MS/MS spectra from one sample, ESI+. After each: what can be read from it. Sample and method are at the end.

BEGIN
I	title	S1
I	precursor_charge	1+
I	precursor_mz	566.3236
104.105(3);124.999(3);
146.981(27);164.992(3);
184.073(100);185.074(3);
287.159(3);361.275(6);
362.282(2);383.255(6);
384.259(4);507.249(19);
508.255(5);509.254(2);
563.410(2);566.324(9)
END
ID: Ion formula C28H50NNaO7P+; adduct and structure open. It comes off at 404 s.
Assigned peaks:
146.981 = C2H5NaO4P+
361.275 = C23H37O3+
507.249 = C25H41NaO7P+ (C3H9N lost)
566.324 = C28H50NNaO7P+ (precursor)

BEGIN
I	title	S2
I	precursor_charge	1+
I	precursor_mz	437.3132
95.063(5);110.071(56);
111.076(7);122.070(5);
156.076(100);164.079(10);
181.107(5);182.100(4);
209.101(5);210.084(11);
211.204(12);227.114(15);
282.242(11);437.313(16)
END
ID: Likely formula C23H40N4O4 ([M+H]+, ion C23H41N4O4+). It comes off at 364 s.
Structure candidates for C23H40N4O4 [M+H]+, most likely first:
CCCCCCCCCCCCCC(=O)NCCC(=O)NC(Cc1cnc[nH]1)C(=O)O (in silico): 0.22
something else: 0.78
Assigned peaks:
110.071 = C5H8N3+
156.076 = C6H10N3O2+
181.107 = C8H13N4O+
227.114 = C9H15N4O3+
282.242 = C17H32NO2+ (C6H9N3O2 lost)
437.313 = C23H41N4O4+ (precursor)

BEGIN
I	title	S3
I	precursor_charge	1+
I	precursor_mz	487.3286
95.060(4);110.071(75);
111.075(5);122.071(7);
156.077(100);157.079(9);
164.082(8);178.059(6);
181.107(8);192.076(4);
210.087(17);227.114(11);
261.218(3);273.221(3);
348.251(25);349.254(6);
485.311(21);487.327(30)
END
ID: Likely formula C27H42N4O4 ([M+H]+, ion C27H43N4O4+). It comes off at 376 s.
Assigned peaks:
110.071 = C5H8N3+
122.071 = C6H8N3+
156.077 = C6H10N3O2+
164.082 = C8H10N3O+
181.107 = C8H13N4O+
210.087 = C9H12N3O3+
227.114 = C9H15N4O3+
487.327 = C27H43N4O4+ (precursor)

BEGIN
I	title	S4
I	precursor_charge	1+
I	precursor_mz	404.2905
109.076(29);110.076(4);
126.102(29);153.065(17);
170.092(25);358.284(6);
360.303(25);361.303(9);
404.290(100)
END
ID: Tentative composition C23H38N3O3+. It comes off at 364 s.
Assigned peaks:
109.076 = C6H9N2+
126.102 = C6H12N3+
153.065 = C7H9N2O2+
170.092 = C7H12N3O2+
358.284 = C22H36N3O+ (CH2O2 lost)
404.290 = C23H38N3O3+ (precursor)

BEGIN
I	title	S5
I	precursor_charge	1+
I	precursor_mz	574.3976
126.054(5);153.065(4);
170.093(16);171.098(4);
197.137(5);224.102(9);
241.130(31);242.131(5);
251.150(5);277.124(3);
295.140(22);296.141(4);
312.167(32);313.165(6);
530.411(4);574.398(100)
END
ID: Likely formula C31H51N5O5 ([M+H]+, ion C31H52N5O5+). Likely class: Carboxylic acids and derivatives. It comes off at 386 s.
Structure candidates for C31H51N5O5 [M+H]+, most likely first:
CCCCCC=CCC=CCCCCCCCC(=O)NCCC(=O)NCCC(=O)NC(Cc1cncn1C)C(=O)O (in silico): 0.21
something else: 0.79
Assigned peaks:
126.054 = C6H8NO2+
153.065 = C7H9N2O2+
170.093 = C7H12N3O2+
224.102 = C10H14N3O3+
241.130 = C10H17N4O3+
251.150 = C12H19N4O2+
295.140 = C13H19N4O4+
313.165 = C17H21N4O2+
574.398 = C31H52N5O5+ (precursor)

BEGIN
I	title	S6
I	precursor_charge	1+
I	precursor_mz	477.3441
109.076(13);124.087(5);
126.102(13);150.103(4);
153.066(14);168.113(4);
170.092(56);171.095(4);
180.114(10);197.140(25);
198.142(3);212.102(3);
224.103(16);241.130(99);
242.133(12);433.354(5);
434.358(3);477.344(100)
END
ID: Likely formula C26H44N4O4 ([M+H]+, ion C26H45N4O4+). It comes off at 379 s.
Structure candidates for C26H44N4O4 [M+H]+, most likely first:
CCCCCCC=CCCCCCCCC(=O)NCCC(=O)NC(Cc1cncn1C)C(=O)O (in silico): 0.22
something else: 0.78
Assigned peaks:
109.076 = C6H9N2+
124.087 = C6H10N3+
126.102 = C6H12N3+
153.066 = C7H9N2O2+
170.092 = C7H12N3O2+
180.114 = C11H16O2+•
197.140 = C9H17N4O+
224.103 = C10H14N3O3+
241.130 = C10H17N4O3+
433.354 = C25H45N4O2+ (CO2 lost)
477.344 = C26H45N4O4+ (precursor)

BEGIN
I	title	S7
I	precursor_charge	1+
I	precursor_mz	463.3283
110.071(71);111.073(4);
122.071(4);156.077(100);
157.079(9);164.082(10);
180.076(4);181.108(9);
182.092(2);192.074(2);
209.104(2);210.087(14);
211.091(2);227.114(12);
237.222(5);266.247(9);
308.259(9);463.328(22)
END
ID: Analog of *NC(Cc1ncc[nH]1)C(=O)O with * = one 16:1 acyl chain; mass difference +71.0371, +C3H5NO. (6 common, 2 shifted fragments) That gives C25H42N4O4 ([M+H]+). The formula is firmer than the structure. It comes off at 376 s.
Assigned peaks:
110.071 = C5H8N3+
156.077 = C6H10N3O2+
164.082 = C8H10N3O+
181.108 = C8H13N4O+
210.087 = C9H12N3O3+
227.114 = C9H15N4O3+
463.328 = C25H43N4O4+ (precursor)

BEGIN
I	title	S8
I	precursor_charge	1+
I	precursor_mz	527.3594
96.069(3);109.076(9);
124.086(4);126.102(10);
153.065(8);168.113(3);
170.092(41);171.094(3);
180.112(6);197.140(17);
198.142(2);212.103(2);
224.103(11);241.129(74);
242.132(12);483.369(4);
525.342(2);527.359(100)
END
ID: Level 3: related to the [M+H]+ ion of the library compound, CC(NCCC(=O)NC(Cc1cncn1C)C(=O)O)C1CCC2C3CCC4CC(O)CCC4(C)C3CCC12C, with -CH4 (-16.0313 Da). (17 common, 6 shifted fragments) Formula C30H46N4O4, [M+H]+. The scaffold is a hypothesis. It comes off at 394 s.
Assigned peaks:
109.076 = C6H9N2+
124.086 = C6H10N3+
126.102 = C6H12N3+
153.065 = C7H9N2O2+
168.113 = C8H14N3O+
170.092 = C7H12N3O2+
180.112 = C9H14N3O+
197.140 = C9H17N4O+
212.103 = C9H14N3O3+
224.103 = C10H14N3O3+
241.129 = C10H17N4O3+
527.359 = C30H47N4O4+ (precursor)

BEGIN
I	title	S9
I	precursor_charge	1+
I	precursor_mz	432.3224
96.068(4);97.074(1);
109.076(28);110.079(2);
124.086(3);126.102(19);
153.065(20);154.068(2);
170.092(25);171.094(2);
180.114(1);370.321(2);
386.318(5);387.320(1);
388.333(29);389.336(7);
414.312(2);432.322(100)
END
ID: Likely formula C25H41N3O3 ([M+H]+, ion C25H42N3O3+). It comes off at 397 s.
Assigned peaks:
109.076 = C6H9N2+
124.086 = C6H10N3+
126.102 = C6H12N3+
153.065 = C7H9N2O2+
170.092 = C7H12N3O2+
370.321 = C24H40N3+ (CH2O3 lost)
386.318 = C24H40N3O+ (CH2O2 lost)
388.333 = C24H42N3O+ (CO2 lost)
414.312 = C25H40N3O2+ (H2O lost)
432.322 = C25H42N3O3+ (precursor)

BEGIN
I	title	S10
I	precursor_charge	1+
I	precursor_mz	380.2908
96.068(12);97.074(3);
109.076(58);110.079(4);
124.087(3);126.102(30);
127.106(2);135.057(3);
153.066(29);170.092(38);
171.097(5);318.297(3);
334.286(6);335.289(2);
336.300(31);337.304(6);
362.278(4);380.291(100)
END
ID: Likely formula C21H37N3O3 ([M+H]+, ion C21H38N3O3+). It comes off at 371 s.
Structure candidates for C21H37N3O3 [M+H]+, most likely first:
CCCCCCCCCCCCCC(=O)NC(Cc1cncn1C)C(=O)O (in silico): 0.22
something else: 0.78
Assigned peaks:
109.076 = C6H9N2+
124.087 = C6H10N3+
126.102 = C6H12N3+
153.066 = C7H9N2O2+
170.092 = C7H12N3O2+
334.286 = C20H36N3O+ (CH2O2 lost)
336.300 = C20H38N3O+ (CO2 lost)
362.278 = C21H36N3O2+ (H2O lost)
380.291 = C21H38N3O3+ (precursor)

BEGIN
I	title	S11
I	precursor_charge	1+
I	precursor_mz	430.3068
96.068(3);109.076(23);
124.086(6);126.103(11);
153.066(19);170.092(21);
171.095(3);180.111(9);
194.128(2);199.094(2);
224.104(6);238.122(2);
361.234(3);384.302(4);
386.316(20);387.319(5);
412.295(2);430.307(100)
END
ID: Likely formula C25H39N3O3 ([M+H]+, ion C25H40N3O3+). Likely class: Carboxylic acids and derivatives. It comes off at 382 s.
Assigned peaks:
109.076 = C6H9N2+
124.086 = C6H10N3+
126.103 = C6H12N3+
153.066 = C7H9N2O2+
170.092 = C7H12N3O2+
194.128 = C10H16N3O+
224.104 = C10H14N3O3+
361.234 = C20H31N3O3+•
384.302 = C24H38N3O+ (CH2O2 lost)
386.316 = C24H40N3O+ (CO2 lost)
412.295 = C25H38N3O2+ (H2O lost)
430.307 = C25H40N3O3+ (precursor)

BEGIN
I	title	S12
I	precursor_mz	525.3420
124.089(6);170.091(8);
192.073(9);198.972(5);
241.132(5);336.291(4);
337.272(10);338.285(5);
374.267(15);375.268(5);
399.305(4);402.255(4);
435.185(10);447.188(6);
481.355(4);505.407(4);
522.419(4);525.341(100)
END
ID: Not annotated. It comes off at 397 s.

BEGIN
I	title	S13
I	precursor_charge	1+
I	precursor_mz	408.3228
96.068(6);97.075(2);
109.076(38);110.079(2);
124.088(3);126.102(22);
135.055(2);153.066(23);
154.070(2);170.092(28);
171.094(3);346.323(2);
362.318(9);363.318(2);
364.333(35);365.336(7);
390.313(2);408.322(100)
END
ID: Likely formula C23H41N3O3 ([M+H]+, ion C23H42N3O3+). It comes off at 407 s.
Structure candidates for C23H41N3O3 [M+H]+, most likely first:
CCCCCCCCCCCCCCCC(=O)NC(Cc1cncn1C)C(=O)O (in silico): 0.22
something else: 0.78
Assigned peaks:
109.076 = C6H9N2+
124.088 = C6H10N3+
126.102 = C6H12N3+
135.055 = C7H7N2O+
153.066 = C7H9N2O2+
170.092 = C7H12N3O2+
346.323 = C22H40N3+ (CH2O3 lost)
364.333 = C22H42N3O+ (CO2 lost)
390.313 = C23H40N3O2+ (H2O lost)
408.322 = C23H42N3O3+ (precursor)

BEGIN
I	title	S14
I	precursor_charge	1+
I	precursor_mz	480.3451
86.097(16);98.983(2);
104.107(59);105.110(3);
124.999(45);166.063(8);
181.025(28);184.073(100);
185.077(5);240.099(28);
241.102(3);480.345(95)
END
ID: Ion formula C24H51NO6P+; adduct and structure open. It comes off at 431 s.
Assigned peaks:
86.097 = C5H12N+
104.107 = C5H14NO+
124.999 = C2H6O4P+
166.063 = C5H13NO3P+
181.025 = C5H10O5P+
184.073 = C5H15NO4P+
240.099 = C8H19NO5P+
480.345 = C24H51NO6P+ (precursor)

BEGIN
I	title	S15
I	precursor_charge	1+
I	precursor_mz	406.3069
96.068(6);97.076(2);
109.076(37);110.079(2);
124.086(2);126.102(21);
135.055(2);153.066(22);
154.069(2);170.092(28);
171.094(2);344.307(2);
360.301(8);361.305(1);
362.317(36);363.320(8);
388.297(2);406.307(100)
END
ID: Likely formula C23H39N3O3 ([M+H]+, ion C23H40N3O3+). It comes off at 382 s.
Assigned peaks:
97.076 = C5H9N2+
109.076 = C6H9N2+
124.086 = C6H10N3+
126.102 = C6H12N3+
135.055 = C7H7N2O+
153.066 = C7H9N2O2+
170.092 = C7H12N3O2+
344.307 = C22H38N3+ (CH2O3 lost)
360.301 = C22H38N3O+ (CH2O2 lost)
362.317 = C22H40N3O+ (CO2 lost)
388.297 = C23H38N3O2+ (H2O lost)
406.307 = C23H40N3O3+ (precursor)

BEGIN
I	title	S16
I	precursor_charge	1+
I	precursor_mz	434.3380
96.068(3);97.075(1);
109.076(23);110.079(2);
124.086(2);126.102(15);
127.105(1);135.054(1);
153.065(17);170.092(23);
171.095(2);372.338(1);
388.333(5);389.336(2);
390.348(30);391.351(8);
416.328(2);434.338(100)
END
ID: Likely formula C25H43N3O3 ([M+H]+, ion C25H44N3O3+). Likely class: Carboxylic acids and derivatives. It comes off at 418 s.
Assigned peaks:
97.075 = C5H9N2+
109.076 = C6H9N2+
124.086 = C6H10N3+
126.102 = C6H12N3+
153.065 = C7H9N2O2+
170.092 = C7H12N3O2+
388.333 = C24H42N3O+ (CH2O2 lost)
390.348 = C24H44N3O+ (CO2 lost)
416.328 = C25H42N3O2+ (H2O lost)
434.338 = C25H44N3O3+ (precursor)

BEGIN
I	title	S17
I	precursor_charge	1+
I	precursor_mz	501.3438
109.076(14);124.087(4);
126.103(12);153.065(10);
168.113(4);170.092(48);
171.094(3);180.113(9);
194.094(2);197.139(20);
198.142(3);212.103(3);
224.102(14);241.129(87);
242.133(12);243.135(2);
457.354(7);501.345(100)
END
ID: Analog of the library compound (CC(NCCC(=O)NC(Cc1cncn1C)C(=O)O)C1CCC2C3CCC4CC(O)CCC4(C)C3CCC12C); mass difference -42.0470, -C3H6. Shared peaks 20, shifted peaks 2. Ion C28H45N4O4+, neutral C28H44N4O4. The scaffold is a hypothesis. It comes off at 374 s.
Assigned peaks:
109.076 = C6H9N2+
124.087 = C6H10N3+
126.103 = C6H12N3+
153.065 = C7H9N2O2+
168.113 = C8H14N3O+
170.092 = C7H12N3O2+
180.113 = C9H14N3O+
197.139 = C9H17N4O+
212.103 = C9H14N3O3+
224.102 = C10H14N3O3+
241.129 = C10H17N4O3+
501.345 = C28H45N4O4+ (precursor)

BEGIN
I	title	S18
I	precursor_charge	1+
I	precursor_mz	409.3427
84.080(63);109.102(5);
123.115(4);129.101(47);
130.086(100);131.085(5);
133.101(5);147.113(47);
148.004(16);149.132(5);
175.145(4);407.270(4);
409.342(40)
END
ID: C24H44N2O3, [M+H]+: FA 18:2 amide of lysine or an isomer (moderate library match). It comes off at 394 s.
Assigned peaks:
84.080 = C5H10N+
109.102 = C8H13+
129.101 = C6H13N2O+
130.086 = C6H12NO2+
131.085 = C10H11+
133.101 = C10H13+
147.113 = C6H15N2O2+
409.342 = C24H45N2O3+ (precursor)

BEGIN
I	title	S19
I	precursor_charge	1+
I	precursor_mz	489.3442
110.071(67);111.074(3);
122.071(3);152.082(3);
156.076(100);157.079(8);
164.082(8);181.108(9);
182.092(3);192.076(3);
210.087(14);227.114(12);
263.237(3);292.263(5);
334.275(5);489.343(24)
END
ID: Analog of *NC(Cc1ncc[nH]1)C(=O)O with * = one 18:2 acyl chain; mass difference +71.0371, +C3H5NO. 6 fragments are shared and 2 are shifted. Ion C27H45N4O4+, neutral C27H44N4O4. The link is tentative. It comes off at 389 s.
Assigned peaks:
110.071 = C5H8N3+
156.076 = C6H10N3O2+
164.082 = C8H10N3O+
181.108 = C8H13N4O+
227.114 = C9H15N4O3+
489.343 = C27H45N4O4+ (precursor)

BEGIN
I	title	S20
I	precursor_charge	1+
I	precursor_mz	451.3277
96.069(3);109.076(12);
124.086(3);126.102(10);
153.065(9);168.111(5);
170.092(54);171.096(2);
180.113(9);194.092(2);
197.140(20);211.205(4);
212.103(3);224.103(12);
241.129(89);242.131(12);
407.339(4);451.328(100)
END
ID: Likely formula C24H42N4O4 ([M+H]+, ion C24H43N4O4+). Likely class: Carboxylic acids and derivatives. It comes off at 366 s.
Structure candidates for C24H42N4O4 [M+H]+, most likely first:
CCCCCCCCCCCCCC(=O)NCCC(=O)NC(Cc1cncn1C)C(=O)O (in silico): 0.22
something else: 0.78
Assigned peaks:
109.076 = C6H9N2+
126.102 = C6H12N3+
153.065 = C7H9N2O2+
170.092 = C7H12N3O2+
180.113 = C9H14N3O+
197.140 = C9H17N4O+
211.205 = C14H27O+
224.103 = C10H14N3O3+
241.129 = C10H17N4O3+
407.339 = C23H43N4O2+ (CO2 lost)
451.328 = C24H43N4O4+ (precursor)

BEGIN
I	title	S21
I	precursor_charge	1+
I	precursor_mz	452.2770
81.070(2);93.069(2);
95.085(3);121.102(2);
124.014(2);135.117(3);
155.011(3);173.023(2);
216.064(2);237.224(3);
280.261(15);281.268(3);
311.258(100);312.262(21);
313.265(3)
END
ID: Lipid: LPE 16:1 (C21H42NO7P, [M+H]+). It comes off at 392 s.
Assigned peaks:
311.258 = C19H35O3+ (C2H8NO4P lost)

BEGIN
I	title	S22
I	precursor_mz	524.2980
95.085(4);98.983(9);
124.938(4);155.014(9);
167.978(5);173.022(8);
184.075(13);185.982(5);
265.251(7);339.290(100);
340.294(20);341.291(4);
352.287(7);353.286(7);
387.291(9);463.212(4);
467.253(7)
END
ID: Unassigned. It comes off at 421 s.

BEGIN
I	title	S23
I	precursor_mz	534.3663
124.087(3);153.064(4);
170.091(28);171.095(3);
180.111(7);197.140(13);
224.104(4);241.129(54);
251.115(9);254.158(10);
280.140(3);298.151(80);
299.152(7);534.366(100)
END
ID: No annotation. It comes off at 374 s.

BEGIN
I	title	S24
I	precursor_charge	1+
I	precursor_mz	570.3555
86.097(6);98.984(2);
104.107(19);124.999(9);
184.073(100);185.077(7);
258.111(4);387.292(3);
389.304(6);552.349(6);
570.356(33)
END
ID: [M+H]+ of LPC 22:5, C30H52NO7P (rule-based lipid annotation). It comes off at 427 s.
Assigned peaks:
86.097 = C5H12N+
104.107 = C5H14NO+
124.999 = C2H6O4P+
184.073 = C5H15NO4P+
258.111 = C8H21NO6P+
389.304 = C25H41O3+ (C5H12NO4P lost)
570.356 = C30H53NO7P+ (precursor)

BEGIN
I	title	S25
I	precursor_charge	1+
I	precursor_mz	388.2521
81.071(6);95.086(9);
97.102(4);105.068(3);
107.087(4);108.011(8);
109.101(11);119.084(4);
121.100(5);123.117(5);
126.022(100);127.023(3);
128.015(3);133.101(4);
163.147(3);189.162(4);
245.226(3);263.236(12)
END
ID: [M+H]+ of FA 18:2 amide of taurine, C20H37NO4S; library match, given at the level the spectrum supports. It comes off at 411 s.
Assigned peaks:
95.086 = C7H11+
97.102 = C7H13+
108.011 = C2H6NO2S+
109.101 = C8H13+
123.117 = C9H15+
126.022 = C2H8NO3S+
133.101 = C10H13+
189.162 = C14H21+ (C6H17NO4S lost)
245.226 = C18H29+ (C2H9NO4S lost)
263.236 = C18H31O+ (C2H7NO3S lost)

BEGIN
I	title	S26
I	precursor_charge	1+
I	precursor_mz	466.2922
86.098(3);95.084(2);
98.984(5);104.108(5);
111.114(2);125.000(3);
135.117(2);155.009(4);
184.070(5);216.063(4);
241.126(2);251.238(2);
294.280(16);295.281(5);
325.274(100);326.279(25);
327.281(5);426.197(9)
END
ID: Level 3: LPE 17:1 | C22H44NO7P | [M+H]+. Double-bond position and branching are not determined. It comes off at 412 s.
Assigned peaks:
98.984 = H4O4P+
294.280 = C19H36NO+ (C3H9O6P lost)
325.274 = C20H37O3+ (C2H8NO4P lost)

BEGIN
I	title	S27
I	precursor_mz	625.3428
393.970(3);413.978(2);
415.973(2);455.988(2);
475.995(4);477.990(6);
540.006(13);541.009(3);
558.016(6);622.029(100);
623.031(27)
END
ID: No annotation. It comes off at 368 s.

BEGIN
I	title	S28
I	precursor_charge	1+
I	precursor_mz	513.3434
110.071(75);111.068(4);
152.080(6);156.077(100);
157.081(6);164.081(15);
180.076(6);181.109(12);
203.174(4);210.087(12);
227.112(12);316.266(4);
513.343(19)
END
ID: Likely formula C29H44N4O4 ([M+H]+, ion C29H45N4O4+). It comes off at 393 s.
Assigned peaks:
110.071 = C5H8N3+
156.077 = C6H10N3O2+
164.081 = C8H10N3O+
180.076 = C8H10N3O2+
181.109 = C8H13N4O+
210.087 = C9H12N3O3+
513.343 = C29H45N4O4+ (precursor)

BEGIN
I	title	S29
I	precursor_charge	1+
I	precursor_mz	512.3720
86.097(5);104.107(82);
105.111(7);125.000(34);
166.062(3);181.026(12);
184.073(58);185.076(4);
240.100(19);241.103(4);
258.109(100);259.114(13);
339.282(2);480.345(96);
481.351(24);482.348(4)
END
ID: Likely formula C25H54NO7P ([M+H]+, ion C25H55NO7P+). Likely class: Glycerophospholipids. It comes off at 428 s.
Structure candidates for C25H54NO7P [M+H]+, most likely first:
1-O-(2-methoxyhexadecyl)-glycerol-3-phosphocholine, CCCCCCCCCCCCCCC(COCC(O)COP(=O)([O-])OCC[N+](C)(C)C)OC: 0.23
CCCCCCCCCCCCCCCC(OC)OCC(O)COP(=O)([O-])OCC[N+](C)(C)C (in silico): 0.13
something else: 0.64
Assigned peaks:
86.097 = C5H12N+
104.107 = C5H14NO+
125.000 = C2H6O4P+
181.026 = C5H10O5P+
184.073 = C5H15NO4P+
240.100 = C8H19NO5P+
258.109 = C8H21NO6P+
480.345 = C24H51NO6P+ (CH4O lost)

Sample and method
Source given for the study: food metagenome
MS platform: maXis
Preparation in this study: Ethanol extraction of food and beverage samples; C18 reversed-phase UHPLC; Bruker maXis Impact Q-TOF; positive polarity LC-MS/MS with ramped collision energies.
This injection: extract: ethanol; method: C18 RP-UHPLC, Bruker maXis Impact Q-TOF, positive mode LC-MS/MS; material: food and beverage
Study: Global Foodomics dataset 3500
